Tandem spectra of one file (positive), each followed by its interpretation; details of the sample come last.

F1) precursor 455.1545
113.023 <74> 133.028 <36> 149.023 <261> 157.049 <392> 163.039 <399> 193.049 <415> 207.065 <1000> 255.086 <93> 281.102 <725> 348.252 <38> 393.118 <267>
Fragments: 281.102 C14H17O6+, 207.065 C11H11O4+, 193.049 C10H9O4+. Ion formula probably C21H27O11+. It comes off at 733 s.

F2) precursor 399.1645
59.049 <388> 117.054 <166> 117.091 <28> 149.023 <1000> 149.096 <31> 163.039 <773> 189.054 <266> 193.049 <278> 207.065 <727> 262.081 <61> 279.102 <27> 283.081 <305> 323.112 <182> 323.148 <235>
Ion formula probably C19H27O9+. It comes off at 753 s.

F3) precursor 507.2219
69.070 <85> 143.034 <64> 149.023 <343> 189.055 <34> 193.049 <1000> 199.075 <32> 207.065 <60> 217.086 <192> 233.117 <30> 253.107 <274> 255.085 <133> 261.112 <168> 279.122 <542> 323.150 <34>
Fragment formulas: 279.122 C15H19O5+, 253.107 C13H17O5+, 193.049 C10H9O4+, 149.023 C8H5O3+. Ion formula probably C26H35O10+. It comes off at 906 s.

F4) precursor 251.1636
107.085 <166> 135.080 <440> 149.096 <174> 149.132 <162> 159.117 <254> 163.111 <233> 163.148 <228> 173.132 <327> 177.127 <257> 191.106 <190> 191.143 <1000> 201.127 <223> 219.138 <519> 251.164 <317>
Fragment formulas: 219.138 C14H19O2+, 191.143 C13H19O+, 173.132 C13H17+, 135.080 C9H11O+. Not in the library, but it fragments like Methyl jasmonate (CCC=CCC1C(=O)CCC1CC(=O)OC) offset by +26.0157 = +C2H2. Ion C15H23O3+, neutral C15H22O3. Treat the relationship as a lead only. It comes off at 911 s.

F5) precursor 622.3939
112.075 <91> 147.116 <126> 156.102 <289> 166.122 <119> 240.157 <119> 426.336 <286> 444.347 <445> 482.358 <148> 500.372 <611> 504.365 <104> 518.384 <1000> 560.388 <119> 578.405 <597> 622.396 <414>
Fragments: 578.405 C33H56NO7+, 518.384 C31H52NO5+, 500.372 C31H50NO4+, 444.347 C28H46NO3+, 426.336 C28H44NO2+, 156.102 C8H14NO2+. Ion formula C34H56NO9+; adduct and structure open. It comes off at 1053 s.

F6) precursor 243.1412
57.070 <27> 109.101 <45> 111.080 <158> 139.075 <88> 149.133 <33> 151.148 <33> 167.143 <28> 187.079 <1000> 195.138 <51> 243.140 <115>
Main product ions: 195.138 C12H19O2+, 187.079 C9H15O2S+, 139.075 C8H11O2+, 111.080 C7H11O+. Ion formula probably C13H23O2S+. It comes off at 1073 s.

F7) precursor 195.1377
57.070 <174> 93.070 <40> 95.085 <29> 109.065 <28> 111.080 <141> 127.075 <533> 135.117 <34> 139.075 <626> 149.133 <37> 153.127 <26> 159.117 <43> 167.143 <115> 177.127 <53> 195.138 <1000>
Assigned ions: 139.075 C8H11O2+, 127.075 C7H11O2+, 57.070 C4H9+. Ion formula C12H19O2+; adduct and structure open. It comes off at 1079 s.

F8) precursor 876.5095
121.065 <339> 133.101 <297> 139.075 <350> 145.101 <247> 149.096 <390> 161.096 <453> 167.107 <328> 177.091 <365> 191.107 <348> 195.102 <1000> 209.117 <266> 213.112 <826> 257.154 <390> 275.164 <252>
Level 3: C47H70O14 | [M+NH4]+ | pectenotoxin 2 or isomer | CC1=CC(C)CC2(C)CCC(O2)C23CCC(C)(CC(O2)C2OC(C)(CC2=O)C(O)C2CCC4(CCCC(O4)C(C)C(=O)OC4CC(C5(O)OCCC(C)C5O)OC4C=C1)O2)O3. Compound class: Phenylpropanoids and polyketides / Macrolides and analogues. It comes off at 1122 s.

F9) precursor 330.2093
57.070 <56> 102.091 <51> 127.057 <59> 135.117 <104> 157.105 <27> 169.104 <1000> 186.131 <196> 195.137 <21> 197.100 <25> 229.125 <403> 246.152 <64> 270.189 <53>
Assigned ions: 246.152 C12H24NO2S+, 229.125 C12H21O2S+, 186.131 C10H20NS+, 169.104 C10H17S+, 135.117 C10H15+, 127.057 C7H11S+. C17H32NO3S+; most likely C17H31NO3S as [M+H]+. No structure assigned. Likely class: Carboxylic acids and derivatives. It comes off at 1141 s.

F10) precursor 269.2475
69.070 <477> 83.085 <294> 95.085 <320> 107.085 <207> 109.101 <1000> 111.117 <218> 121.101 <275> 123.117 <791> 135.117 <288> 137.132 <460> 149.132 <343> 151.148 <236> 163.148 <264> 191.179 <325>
Assigned ions: 191.179 C14H23+, 137.132 C10H17+, 123.117 C9H15+, 109.101 C8H13+, 95.085 C7H11+, 69.070 C5H9+. C17H33O2+; most likely C17H32O2 as [M+H]+. No structure assigned. It comes off at 1142 s.
Possible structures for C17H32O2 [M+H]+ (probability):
- CC(O)CC1C(C)(O)CCC2C(C)(C)CCCC21C 16%
- none of these 84%

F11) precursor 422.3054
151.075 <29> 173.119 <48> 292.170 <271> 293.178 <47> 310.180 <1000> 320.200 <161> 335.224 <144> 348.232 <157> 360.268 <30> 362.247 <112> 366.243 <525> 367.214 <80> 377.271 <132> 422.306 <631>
Fragment formulas: 366.243 C24H32NO2+, 362.247 C25H32NO+, 348.232 C24H30NO+, 320.200 C22H26NO+, 310.180 C20H24NO2+, 292.170 C20H22NO+. Ion formula probably C28H40NO2+. It comes off at 1211 s.

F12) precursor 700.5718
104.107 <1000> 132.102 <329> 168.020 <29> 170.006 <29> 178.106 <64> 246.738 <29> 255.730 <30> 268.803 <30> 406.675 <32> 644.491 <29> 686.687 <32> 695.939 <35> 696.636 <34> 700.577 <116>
Ion formula probably C40H78NO8+. It comes off at 1278 s.

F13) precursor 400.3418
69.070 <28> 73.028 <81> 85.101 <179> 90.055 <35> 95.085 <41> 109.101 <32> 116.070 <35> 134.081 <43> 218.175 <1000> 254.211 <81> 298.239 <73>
Fragment formulas: 254.211 C15H28NO2+, 218.175 C11H24NO3+, 85.101 C6H13+. Ion formula C23H46NO4+; adduct and structure open. Likely class: Carboxylic acids and derivatives. It comes off at 1285 s.

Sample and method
Source given for the study: environmental samples
Mass spectrometer: Q Exactive
Preparation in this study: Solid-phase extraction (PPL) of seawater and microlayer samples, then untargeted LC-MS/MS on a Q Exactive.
Sample: extract: solid-phase extraction (PPL); material: dissolved organic matter; setting: seaspray mesocosm
Data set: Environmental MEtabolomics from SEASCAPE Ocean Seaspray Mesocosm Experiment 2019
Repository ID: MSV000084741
